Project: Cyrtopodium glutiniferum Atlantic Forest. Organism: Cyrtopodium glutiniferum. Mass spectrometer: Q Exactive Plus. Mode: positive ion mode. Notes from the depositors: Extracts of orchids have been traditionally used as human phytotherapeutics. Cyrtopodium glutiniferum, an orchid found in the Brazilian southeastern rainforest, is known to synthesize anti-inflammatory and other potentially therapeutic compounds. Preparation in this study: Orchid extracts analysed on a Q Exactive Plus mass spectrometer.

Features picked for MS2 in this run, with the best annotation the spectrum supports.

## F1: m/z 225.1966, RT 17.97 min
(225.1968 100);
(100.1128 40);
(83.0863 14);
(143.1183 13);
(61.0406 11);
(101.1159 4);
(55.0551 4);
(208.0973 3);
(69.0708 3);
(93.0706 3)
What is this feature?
Best structure, with high confidence: Dicyclohexylurea, O=C(NC1CCCCC1)NC1CCCCC1 (C13H24N2O, [M+H]+). Estimated probability 0.96.
Chance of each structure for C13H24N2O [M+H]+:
- Dicyclohexylurea, O=C(NC1CCCCC1)NC1CCCCC1 0.96
- something else 0.04

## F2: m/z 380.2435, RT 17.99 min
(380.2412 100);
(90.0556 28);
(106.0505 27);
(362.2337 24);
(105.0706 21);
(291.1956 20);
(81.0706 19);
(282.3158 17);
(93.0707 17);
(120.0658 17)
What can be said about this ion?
No annotation.

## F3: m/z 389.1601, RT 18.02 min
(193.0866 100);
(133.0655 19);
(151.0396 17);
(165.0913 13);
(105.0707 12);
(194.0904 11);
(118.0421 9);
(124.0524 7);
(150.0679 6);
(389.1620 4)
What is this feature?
Ion formula C21H25O7+; adduct and structure open. Estimated probability 0.99.

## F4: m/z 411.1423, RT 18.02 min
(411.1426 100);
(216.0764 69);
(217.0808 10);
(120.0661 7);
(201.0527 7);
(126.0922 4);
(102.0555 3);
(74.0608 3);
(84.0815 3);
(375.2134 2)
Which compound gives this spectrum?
C21H24NaO7+; most likely C21H24O7 as [M+Na]+. No structure assigned. Estimated probability 0.94.
Chance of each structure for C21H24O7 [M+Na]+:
- C=CCc1cc(OC)c(OC(C)C(O)c2cc(O)c3c(c2)OCO3)c(OC)c1 (in silico) 0.06
- C=CCc1cc(OC)c(OC(CO)C(=O)c2ccc(O)c(OC)c2)c(OC)c1 (in silico) 0.03
- C=CCc1cc(OC)c(OC(C)C(O)c2cc3c(cc2O)OCO3)c(OC)c1 (in silico) 0.03
- something else 0.88

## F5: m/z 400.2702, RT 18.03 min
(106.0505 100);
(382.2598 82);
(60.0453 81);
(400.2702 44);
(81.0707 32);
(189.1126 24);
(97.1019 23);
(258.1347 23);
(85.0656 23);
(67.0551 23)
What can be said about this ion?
C21H38NO6+; most likely C21H37NO6 as [M+H]+. No structure assigned. Likely class: Carboxylic acids and derivatives. Estimated probability 0.95.

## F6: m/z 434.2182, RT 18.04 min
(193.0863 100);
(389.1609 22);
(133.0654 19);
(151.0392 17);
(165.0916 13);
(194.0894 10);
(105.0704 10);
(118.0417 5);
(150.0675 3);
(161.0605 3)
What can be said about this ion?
C23H32NO7+; most likely C23H28O7 as [M+NH4]+. No structure assigned. Estimated probability 0.96.
Chance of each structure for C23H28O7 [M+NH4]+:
- C=CCc1cc(OC)c(OC(C)C(OC(C)=O)c2ccc(O)c(OC)c2)c(OC)c1 0.06
- C=CCc1cc(OC)c(OC(C)C(=O)c2cc(OC)c(OC)c(OC)c2)c(OC)c1 0.04
- something else 0.90

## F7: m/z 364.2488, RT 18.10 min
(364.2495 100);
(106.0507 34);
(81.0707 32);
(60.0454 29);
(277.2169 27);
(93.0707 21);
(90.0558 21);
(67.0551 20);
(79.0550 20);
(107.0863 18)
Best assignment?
Ion formula C21H34NO4+; adduct and structure open. Estimated probability 1.00.

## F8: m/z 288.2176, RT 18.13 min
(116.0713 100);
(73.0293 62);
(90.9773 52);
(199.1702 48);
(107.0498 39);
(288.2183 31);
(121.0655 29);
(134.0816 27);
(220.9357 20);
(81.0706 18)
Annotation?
Ion formula C15H30NO4+; adduct and structure open. Estimated probability 1.00.

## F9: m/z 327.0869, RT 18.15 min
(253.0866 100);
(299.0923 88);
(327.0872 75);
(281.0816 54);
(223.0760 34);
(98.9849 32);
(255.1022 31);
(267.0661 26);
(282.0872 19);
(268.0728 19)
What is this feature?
C18H15O6+; most likely C18H14O6 as [M+H]+. No structure assigned. Estimated probability 0.94.

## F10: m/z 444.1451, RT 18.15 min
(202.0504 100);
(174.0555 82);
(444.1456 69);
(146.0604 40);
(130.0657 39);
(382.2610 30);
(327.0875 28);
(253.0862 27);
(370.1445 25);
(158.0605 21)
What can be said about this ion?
C26H22NO6+; most likely C26H21NO6 as [M+H]+. No structure assigned. Estimated probability 0.91.

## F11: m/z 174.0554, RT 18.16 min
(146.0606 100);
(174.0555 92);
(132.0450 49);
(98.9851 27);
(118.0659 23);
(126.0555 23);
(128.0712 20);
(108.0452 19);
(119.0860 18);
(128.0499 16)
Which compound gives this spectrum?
Ion formula C10H8NO2+; adduct and structure open. Estimated probability 1.00.

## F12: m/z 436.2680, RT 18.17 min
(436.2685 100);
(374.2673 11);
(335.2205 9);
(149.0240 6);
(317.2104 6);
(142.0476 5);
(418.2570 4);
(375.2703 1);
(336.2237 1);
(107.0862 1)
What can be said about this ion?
C22H39NNaO6+; most likely C22H39NO6 as [M+Na]+. No structure assigned. Likely class: Carboxylic acids and derivatives. Estimated probability 0.99.

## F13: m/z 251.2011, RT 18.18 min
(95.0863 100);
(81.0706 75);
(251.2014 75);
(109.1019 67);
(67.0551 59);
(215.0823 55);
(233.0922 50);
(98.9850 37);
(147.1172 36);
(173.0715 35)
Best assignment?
Ion formula C16H27O2+; adduct and structure open. Estimated probability 1.00.

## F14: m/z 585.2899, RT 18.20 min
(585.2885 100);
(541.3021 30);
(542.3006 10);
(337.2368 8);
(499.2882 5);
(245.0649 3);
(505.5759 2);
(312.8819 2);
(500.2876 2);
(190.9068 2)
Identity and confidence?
C27H46NaO12+; most likely C27H46O12 as [M+Na]+. No structure assigned. Estimated probability 0.97.

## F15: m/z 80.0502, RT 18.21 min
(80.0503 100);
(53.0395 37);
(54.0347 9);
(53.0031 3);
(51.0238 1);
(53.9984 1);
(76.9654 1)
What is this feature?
Not annotated.

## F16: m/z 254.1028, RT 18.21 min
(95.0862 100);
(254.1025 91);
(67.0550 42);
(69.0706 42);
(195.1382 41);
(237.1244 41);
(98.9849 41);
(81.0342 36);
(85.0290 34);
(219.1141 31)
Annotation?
Tentative composition C12H16NO5+. Estimated probability 0.80.

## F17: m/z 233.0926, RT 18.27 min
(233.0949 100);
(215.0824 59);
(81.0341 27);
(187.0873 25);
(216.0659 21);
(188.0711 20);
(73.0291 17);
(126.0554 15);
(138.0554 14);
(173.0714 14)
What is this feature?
No annotation.

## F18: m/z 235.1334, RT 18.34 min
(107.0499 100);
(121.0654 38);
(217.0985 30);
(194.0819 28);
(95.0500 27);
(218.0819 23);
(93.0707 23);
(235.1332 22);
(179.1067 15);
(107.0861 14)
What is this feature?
Ion formula C14H19O3+; adduct and structure open. Estimated probability 1.00.

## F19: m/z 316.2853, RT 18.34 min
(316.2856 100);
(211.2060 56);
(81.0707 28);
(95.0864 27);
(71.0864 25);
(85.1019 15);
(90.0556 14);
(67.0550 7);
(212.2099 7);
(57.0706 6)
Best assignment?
Ion formula C18H38NO3+; adduct and structure open. Estimated probability 0.98.

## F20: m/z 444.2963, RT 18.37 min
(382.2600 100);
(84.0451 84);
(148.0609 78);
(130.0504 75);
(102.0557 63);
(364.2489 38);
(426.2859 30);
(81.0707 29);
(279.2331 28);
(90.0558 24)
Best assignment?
C23H42NO7+; most likely C23H41NO7 as [M+H]+. No structure assigned. Likely class: Carboxylic acids and derivatives. Estimated probability 0.97.
Chance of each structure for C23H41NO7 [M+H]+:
- 2-(17-carboxyheptadecanoylamino)pentanedioic acid, O=C(O)CCCCCCCCCCCCCCCCC(=O)NC(CCC(=O)O)C(=O)O 0.10
- something else 0.90
